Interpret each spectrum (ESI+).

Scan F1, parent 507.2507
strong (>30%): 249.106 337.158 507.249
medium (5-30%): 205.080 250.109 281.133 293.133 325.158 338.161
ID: Unassigned. Retention time: 3.4 min.

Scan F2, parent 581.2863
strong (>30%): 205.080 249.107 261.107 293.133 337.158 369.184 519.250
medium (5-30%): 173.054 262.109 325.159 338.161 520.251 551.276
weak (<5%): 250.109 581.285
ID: Unknown. Retention time: 3.9 min.

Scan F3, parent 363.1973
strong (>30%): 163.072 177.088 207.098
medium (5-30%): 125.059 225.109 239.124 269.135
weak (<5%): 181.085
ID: C13H27N6O6+; most likely C13H26N6O6 as [M+H]+. No structure assigned. Retention time: 3.8 min.
Peaks:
125.059 C7H9O2+
163.072 C6H7N6+
177.088 C7H9N6+
269.135 C10H17N6O3+ loss of C3H10O3
Chance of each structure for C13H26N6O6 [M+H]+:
COCN(CO)c1nc(N(CO)COC)nc(N(COC)COC)n1 (0.46)
COCN(COC)c1nc(N(CO)CO)nc(N(COC)COC)n1 (0.23)
none of these (0.31)

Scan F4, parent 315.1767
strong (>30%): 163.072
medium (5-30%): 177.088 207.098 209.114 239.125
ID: Ion formula C12H23N6O4+; adduct and structure open. Another ion of the same compound would help confirm this. Retention time: 3.8 min.
Peaks:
163.072 C6H7N6+
209.114 C8H13N6O+
239.125 C9H15N6O2+ loss of C3H8O2

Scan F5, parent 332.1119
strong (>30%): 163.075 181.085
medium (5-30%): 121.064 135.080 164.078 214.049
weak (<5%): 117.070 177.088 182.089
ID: Tentative composition C17H18NO6+. Retention time: 3.9 min.
Peaks:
117.070 C9H9+
121.064 C8H9O+
135.080 C9H11O+
163.075 C10H11O2+
181.085 C10H13O3+
214.049 C12H8NO3+

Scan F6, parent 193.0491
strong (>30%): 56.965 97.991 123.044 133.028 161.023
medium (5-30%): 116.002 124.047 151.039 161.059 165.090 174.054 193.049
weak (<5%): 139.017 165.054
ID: Ion formula C10H9O4+; adduct and structure open. Retention time: 3.6 min.
Peaks:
123.044 C7H7O2+ loss of C3H2O2
133.028 C8H5O2+ loss of C2H4O2
151.039 C8H7O3+ loss of C2H2O
161.023 C9H5O3+ loss of CH4O
165.054 C9H9O3+ loss of CO
193.049 precursor

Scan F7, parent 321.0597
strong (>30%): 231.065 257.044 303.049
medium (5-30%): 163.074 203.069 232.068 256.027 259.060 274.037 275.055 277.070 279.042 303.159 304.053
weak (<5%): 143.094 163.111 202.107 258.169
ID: C15H13O8+; most likely C15H12O8 as [M+H]+. No structure assigned. Retention time: 3.7 min.
Peaks:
203.069 C12H11O3+
231.065 C13H11O4+ loss of C2H2O4
257.044 C14H9O5+ loss of CH2O2 + H2O
259.060 C14H11O5+ loss of CH2O3
277.070 C14H13O6+ loss of CO2
303.049 C15H11O7+ loss of H2O
Chance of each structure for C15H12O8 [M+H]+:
alternarian acid, COc1cc(O)c(C(=O)O)c(-c2c(C)cc(C(=O)O)oc2=O)c1 (0.30)
Alternatain B, COc1cc(O)c(C(=O)O)c(-c2cc(=O)oc(C(=O)O)c2C)c1 (0.07)
COc1cc(O)c(C(=O)O)c(-c2c(C)cc(=O)oc2C(=O)O)c1 (0.04)
COc1cc(O)cc(-c2c(C)cc(C(=O)O)oc2=O)c1C(=O)O (0.04)
COc1cc(O)c2c(=O)oc(C(=O)O)c(C(C)=CC(=O)O)c2c1 (0.03)
none of these (0.52)

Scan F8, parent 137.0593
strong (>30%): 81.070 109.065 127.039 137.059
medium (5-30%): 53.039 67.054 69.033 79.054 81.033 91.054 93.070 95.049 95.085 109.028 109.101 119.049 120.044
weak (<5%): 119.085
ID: Ion formula C8H9O2+; adduct and structure open. Retention time: 3.4 min.
Peaks:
53.039 C4H5+ loss of C4H4O2
67.054 C5H7+ loss of C3H2O2
69.033 C4H5O+ loss of C4H4O
79.054 C6H7+ loss of C2H2O2
81.033 C5H5O+ loss of C3H4O
81.070 C6H9+ loss of C2O2
91.054 C7H7+ loss of CH2O2
93.070 C7H9+ loss of CO2
95.049 C6H7O+ loss of C2H2O
109.028 C6H5O2+ loss of C2H4
109.065 C7H9O+ loss of CO
119.049 C8H7O+ loss of H2O
137.059 precursor
Chance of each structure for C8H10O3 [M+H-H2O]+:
Hydroxytyrosol, OCCc1ccc(O)c(O)c1 (0.12)
none of these (0.88)

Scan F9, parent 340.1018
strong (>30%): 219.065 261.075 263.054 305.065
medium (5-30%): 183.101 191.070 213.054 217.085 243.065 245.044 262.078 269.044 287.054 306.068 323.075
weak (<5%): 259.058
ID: Ion formula C15H18NO8+; adduct and structure open. Retention time: 3.6 min.
Peaks:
183.101 C10H15O3+
191.070 C11H11O3+
213.054 C13H9O3+
217.085 C13H13O3+
219.065 C12H11O4+
243.065 C14H11O4+ loss of CH7NO4
245.044 C13H9O5+ loss of C2H9NO3
261.075 C14H13O5+ loss of CH5NO3
263.054 C13H11O6+ loss of C2H7NO2
269.044 C15H9O5+ loss of H9NO3
287.054 C15H11O6+ loss of 2 H2O + NH3
305.065 C15H13O7+ loss of H2O + NH3
323.075 C15H15O8+ loss of NH3

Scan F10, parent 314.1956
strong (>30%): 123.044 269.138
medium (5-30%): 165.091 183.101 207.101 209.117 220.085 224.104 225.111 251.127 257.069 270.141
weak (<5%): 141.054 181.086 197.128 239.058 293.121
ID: Ion formula C16H28NO5+; adduct and structure open. Retention time: 3.7 min.
Peaks:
123.044 C7H7O2+
141.054 C7H9O3+
165.091 C10H13O2+
181.086 C10H13O3+
183.101 C10H15O3+
209.117 C12H17O3+
225.111 C12H17O4+ loss of C4H11NO
251.127 C14H19O4+ loss of C2H9NO
269.138 C14H21O5+ loss of C2H7N

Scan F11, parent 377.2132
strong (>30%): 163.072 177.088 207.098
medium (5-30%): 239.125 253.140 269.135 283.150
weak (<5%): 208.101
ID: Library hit: COCN(CO)c1nc(N(COC)COC)nc(N(COC)COC)n1; C14H28N6O6; [M+H]+. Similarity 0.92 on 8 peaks. Retention time: 3.8 min.
Peaks:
163.072 C6H7N6+
177.088 C7H9N6+
207.098 C8H11N6O+
283.150 C11H19N6O3+ loss of C3H10O3

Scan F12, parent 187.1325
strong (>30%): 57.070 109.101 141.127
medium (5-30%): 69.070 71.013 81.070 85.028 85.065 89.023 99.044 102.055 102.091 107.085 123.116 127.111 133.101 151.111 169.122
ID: C10H19O3+; most likely C10H18O3 as [M+H]+. No structure assigned. Retention time: 3.8 min.
Peaks:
57.070 C4H9+
69.070 C5H9+
71.013 C3H3O2+
81.070 C6H9+
85.028 C4H5O2+
85.065 C5H9O+
89.023 C3H5O3+ loss of C7H14
99.044 C5H7O2+ loss of C5H12O
107.085 C8H11+ loss of C2H8O3
109.101 C8H13+ loss of C2H6O3
123.116 C9H15+ loss of CH2O2 + H2O
127.111 C8H15O+ loss of C2H4O2
133.101 C10H13+ loss of 3 H2O
141.127 C9H17O+ loss of CH2O2
151.111 C10H15O+ loss of 2 H2O
169.122 C10H17O2+ loss of H2O

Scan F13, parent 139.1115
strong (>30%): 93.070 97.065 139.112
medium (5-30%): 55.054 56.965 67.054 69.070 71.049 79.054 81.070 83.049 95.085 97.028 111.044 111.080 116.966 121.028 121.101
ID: Ion formula C9H15O+; adduct and structure open. Retention time: 3.5 min.
Peaks:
55.054 C4H7+ loss of C5H8O
67.054 C5H7+ loss of C4H8O
69.070 C5H9+ loss of C4H6O
71.049 C4H7O+ loss of C5H8
79.054 C6H7+ loss of C3H8O
81.070 C6H9+ loss of C3H6O
83.049 C5H7O+ loss of C4H8
93.070 C7H9+ loss of C2H6O
95.085 C7H11+ loss of C2H4O
97.065 C6H9O+ loss of C3H6
111.080 C7H11O+ loss of C2H4
121.101 C9H13+ loss of H2O
139.112 precursor

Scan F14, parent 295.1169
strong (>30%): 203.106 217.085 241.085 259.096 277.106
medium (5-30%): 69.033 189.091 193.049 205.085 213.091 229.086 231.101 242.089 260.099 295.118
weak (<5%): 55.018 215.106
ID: Ion formula C15H19O6+; adduct and structure open. Retention time: 3.7 min.
Peaks:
55.018 C3H3O+
69.033 C4H5O+
189.091 C12H13O2+
193.049 C10H9O4+
203.106 C13H15O2+ loss of C2H4O4
205.085 C12H13O3+ loss of C3H6O3
213.091 C14H13O2+ loss of CH6O4
215.106 C14H15O2+ loss of CH4O4
217.085 C13H13O3+ loss of C2H6O3
229.086 C14H13O3+ loss of CH6O3
231.101 C14H15O3+ loss of CH2O2 + H2O
241.085 C15H13O3+ loss of 3 H2O
259.096 C15H15O4+ loss of 2 H2O
277.106 C15H17O5+ loss of H2O
295.118 precursor

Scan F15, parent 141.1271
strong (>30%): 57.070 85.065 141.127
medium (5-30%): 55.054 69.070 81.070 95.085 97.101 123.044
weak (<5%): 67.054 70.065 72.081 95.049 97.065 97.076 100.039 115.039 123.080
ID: Ion formula C9H17O+; adduct and structure open. May be an in-source fragment of F12. Retention time: 3.8 min.
Peaks:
55.054 C4H7+ loss of C5H10O
57.070 C4H9+ loss of C5H8O
67.054 C5H7+ loss of C4H10O
69.070 C5H9+ loss of C4H8O
81.070 C6H9+ loss of C3H8O
85.065 C5H9O+ loss of C4H8
95.085 C7H11+ loss of C2H6O
97.065 C6H9O+ loss of C3H8
97.101 C7H13+ loss of C2H4O
141.127 precursor

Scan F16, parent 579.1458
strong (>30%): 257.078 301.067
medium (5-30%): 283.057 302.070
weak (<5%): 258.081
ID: Ion formula C28H28NaO12+; adduct and structure open. Retention time: 3.5 min.
Peaks:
257.078 C13H14NaO4+
283.057 C14H12NaO5+
301.067 C14H14NaO6+

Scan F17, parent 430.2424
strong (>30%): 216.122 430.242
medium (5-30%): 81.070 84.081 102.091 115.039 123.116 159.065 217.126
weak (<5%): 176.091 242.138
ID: Ion formula C21H36NO8+; adduct and structure open. Likely class: Carboxylic acids and derivatives. Retention time: 3.4 min.
Peaks:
81.070 C6H9+
84.081 C5H10N+
102.091 C5H12NO+
115.039 C5H7O3+
123.116 C9H15+
159.065 C7H11O4+
176.091 C7H14NO4+
216.122 C10H18NO4+
242.138 C12H20NO4+
430.242 precursor

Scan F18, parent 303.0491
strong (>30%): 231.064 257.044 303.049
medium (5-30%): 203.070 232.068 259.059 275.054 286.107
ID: Ion formula C15H11O7+; adduct and structure open. Retention time: 3.6 min.
Peaks:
203.070 C12H11O3+ loss of C3O4
231.064 C13H11O4+ loss of C2O3
257.044 C14H9O5+ loss of CH2O2
259.059 C14H11O5+ loss of CO2
275.054 C14H11O6+ loss of CO
303.049 precursor

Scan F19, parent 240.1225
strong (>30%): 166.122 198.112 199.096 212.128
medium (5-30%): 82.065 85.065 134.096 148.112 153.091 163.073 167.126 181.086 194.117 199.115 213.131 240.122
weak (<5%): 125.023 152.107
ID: Ion formula C12H18NO4+; adduct and structure open. Retention time: 3.6 min.
Peaks:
82.065 C5H8N+
85.065 C5H9O+
125.023 C6H5O3+
134.096 C9H12N+
148.112 C10H14N+ loss of C2H4O4
152.107 C9H14NO+ loss of C3H4O3
153.091 C9H13O2+ loss of C3H5NO2
166.122 C10H16NO+ loss of C2H2O3
181.086 C10H13O3+ loss of C2H5NO
194.117 C11H16NO2+ loss of CH2O2
198.112 C10H16NO3+ loss of C2H2O
199.096 C10H15O4+ loss of C2H3N
212.128 C11H18NO3+ loss of CO
240.122 precursor

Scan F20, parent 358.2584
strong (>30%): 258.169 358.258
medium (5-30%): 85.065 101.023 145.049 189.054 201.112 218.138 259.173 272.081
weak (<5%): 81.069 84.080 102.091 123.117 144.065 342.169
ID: C19H36NO5+; most likely C19H35NO5 as [M+H]+. No structure assigned. Retention time: 3.8 min.
Peaks:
81.069 C6H9+
84.080 C5H10N+
85.065 C5H9O+
101.023 C4H5O3+
102.091 C5H12NO+
123.117 C9H15+
144.065 C6H10NO3+
145.049 C6H9O4+
201.112 C10H17O4+
218.138 C10H20NO4+
258.169 C13H24NO4+
358.258 precursor
Chance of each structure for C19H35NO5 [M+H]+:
CCCCOC(=O)CCC(=O)OCCN1C(C)(C)CC(O)CC1(C)C (in silico) (0.20)
CC(C)COC(=O)CCC(=O)OCCN1C(C)(C)CC(O)CC1(C)C (in silico) (0.03)
none of these (0.77)

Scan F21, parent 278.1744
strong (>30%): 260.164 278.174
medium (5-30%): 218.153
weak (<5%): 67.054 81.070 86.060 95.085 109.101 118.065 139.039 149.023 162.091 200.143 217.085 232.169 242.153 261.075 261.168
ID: C16H24NO3+; most likely C16H23NO3 as [M+H]+. No structure assigned. Retention time: 3.4 min.
Peaks:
67.054 C5H7+
81.070 C6H9+
86.060 C4H8NO+
95.085 C7H11+
109.101 C8H13+
118.065 C8H8N+
139.039 C7H7O3+
149.023 C8H5O3+
162.091 C10H12NO+
200.143 C14H18N+ loss of C2H6O3
218.153 C14H20NO+ loss of C2H4O2
232.169 C15H22NO+ loss of CH2O2
242.153 C16H20NO+ loss of 2 H2O
260.164 C16H22NO2+ loss of H2O
278.174 precursor

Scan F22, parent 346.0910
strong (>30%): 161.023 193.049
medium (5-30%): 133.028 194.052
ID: Ion formula C17H16NO7+; adduct and structure open. Retention time: 3.6 min.
Peaks:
133.028 C8H5O2+
161.023 C9H5O3+
193.049 C10H9O4+

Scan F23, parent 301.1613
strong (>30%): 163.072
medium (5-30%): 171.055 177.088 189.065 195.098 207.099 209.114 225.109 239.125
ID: C11H21N6O4+; most likely C11H20N6O4 as [M+H]+. No structure assigned. Retention time: 3.8 min.
Peaks:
163.072 C6H7N6+
195.098 C7H11N6O+
207.099 C8H11N6O+ loss of C3H10O3
209.114 C8H13N6O+ loss of C3H8O3
225.109 C8H13N6O2+ loss of C3H8O2
239.125 C9H15N6O2+ loss of C2H6O2
Chance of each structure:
COCNc1nc(N(CO)COC)nc(N(CO)COC)n1 as [M+H-H2O]+ (0.18)
COCNc1nc(NC(C)=O)nc(N(COC)COC)n1 as [M+H]+ (0.07)
COCN(CO)c1nc(NCO)nc(N(COC)COC)n1 as [M+H-H2O]+ (0.06)
COCNc1nc(N(C)COC)nc(N(C=O)COC)n1 as [M+H]+ (0.04)
none of these (0.65)

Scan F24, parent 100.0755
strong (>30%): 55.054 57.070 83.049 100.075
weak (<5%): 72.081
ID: Ion formula C5H10NO+; adduct and structure open. Retention time: 3.6 min.
Peaks:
55.054 C4H7+ loss of CH3NO
57.070 C4H9+ loss of HNCO
72.081 C4H10N+ loss of CO
83.049 C5H7O+ loss of NH3
100.075 precursor

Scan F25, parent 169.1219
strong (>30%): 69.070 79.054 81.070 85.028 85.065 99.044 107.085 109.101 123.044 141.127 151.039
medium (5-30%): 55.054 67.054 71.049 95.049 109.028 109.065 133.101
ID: C10H17O2+; most likely C10H16O2 as [M+H]+. No structure assigned. Retention time: 3.6 min.
Peaks:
55.054 C4H7+
67.054 C5H7+
69.070 C5H9+
71.049 C4H7O+ loss of C6H10O
79.054 C6H7+ loss of C4H10O2
81.070 C6H9+ loss of C4H8O2
85.028 C4H5O2+ loss of C6H12
85.065 C5H9O+ loss of C5H8O
95.049 C6H7O+ loss of C4H10O
99.044 C5H7O2+ loss of C5H10
107.085 C8H11+ loss of C2H6O2
109.065 C7H9O+ loss of C3H8O
109.101 C8H13+ loss of C2H4O2
133.101 C10H13+ loss of 2 H2O
141.127 C9H17O+ loss of CO

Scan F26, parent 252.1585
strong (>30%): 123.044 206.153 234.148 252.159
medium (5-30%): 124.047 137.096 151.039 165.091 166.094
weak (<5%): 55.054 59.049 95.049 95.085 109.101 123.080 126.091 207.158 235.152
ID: C14H22NO3+; most likely C14H21NO3 as [M+H]+. No structure assigned. Retention time: 3.3 min.
Peaks:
55.054 C4H7+
59.049 C3H7O+
95.049 C6H7O+
95.085 C7H11+
109.101 C8H13+
123.044 C7H7O2+
123.080 C8H11O+
126.091 C7H12NO+
137.096 C9H13O+
151.039 C8H7O3+
165.091 C10H13O2+ loss of C4H9NO
206.153 C13H20NO+ loss of CH2O2
234.148 C14H20NO2+ loss of H2O
252.159 precursor

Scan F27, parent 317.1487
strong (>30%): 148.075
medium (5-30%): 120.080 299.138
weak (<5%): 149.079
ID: Tentative composition C17H21N2O4+. Retention time: 3.9 min.
Peaks:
120.080 C8H10N+
148.075 C9H10NO+
299.138 C17H19N2O3+ loss of H2O

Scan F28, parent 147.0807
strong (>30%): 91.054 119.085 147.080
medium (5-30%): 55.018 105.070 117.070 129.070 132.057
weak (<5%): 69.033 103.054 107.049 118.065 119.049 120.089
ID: Ion formula C10H11O+; adduct and structure open. Retention time: 3.3 min.
Peaks:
55.018 C3H3O+ loss of C7H8
69.033 C4H5O+ loss of C6H6
91.054 C7H7+ loss of C3H4O
103.054 C8H7+ loss of C2H4O
105.070 C8H9+ loss of C2H2O
107.049 C7H7O+ loss of C3H4
117.070 C9H9+ loss of CH2O
119.049 C8H7O+ loss of C2H4
119.085 C9H11+ loss of CO
129.070 C10H9+ loss of H2O
147.080 precursor

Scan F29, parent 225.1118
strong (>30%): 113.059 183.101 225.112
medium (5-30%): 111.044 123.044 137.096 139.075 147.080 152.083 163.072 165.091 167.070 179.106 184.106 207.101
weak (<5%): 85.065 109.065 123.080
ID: Ion formula C12H17O4+; adduct and structure open. Retention time: 3.7 min.
Peaks:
85.065 C5H9O+
109.065 C7H9O+
111.044 C6H7O2+
113.059 C6H9O2+
123.044 C7H7O2+
123.080 C8H11O+
137.096 C9H13O+ loss of C3H4O3
139.075 C8H11O2+ loss of C4H6O2
147.080 C10H11O+ loss of C2H6O3
165.091 C10H13O2+ loss of C2H4O2
167.070 C9H11O3+ loss of C3H6O
179.106 C11H15O2+ loss of CH2O2
183.101 C10H15O3+ loss of C2H2O
207.101 C12H15O3+ loss of H2O
225.112 precursor

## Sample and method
Organism or sample type: Alternaria
Mass spectrometer: Q Exactive
Run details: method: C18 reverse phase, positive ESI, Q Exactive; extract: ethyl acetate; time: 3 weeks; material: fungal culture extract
Project: Chemical and Genetic Fungal Diversity
